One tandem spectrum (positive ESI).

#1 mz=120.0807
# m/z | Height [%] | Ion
120.080 | 100 | precursor
118.061 | 2 | 
104.059 | 2 | 
103.054 | 4 | C8H7+ (NH3 lost)
93.069 | 10 | C7H9+ (HCN lost)
Call: Ion formula C8H10N+; adduct and structure open. Elutes at 34 s.

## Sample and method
Sample origin: Homo sapiens
Mass spectrometer: impact
Material: feces
Extract: ethanol-water (9:1)
Time: day 2
Clinical group: healthy
Method: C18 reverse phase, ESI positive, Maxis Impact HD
Dataset: Malawi Legume Study
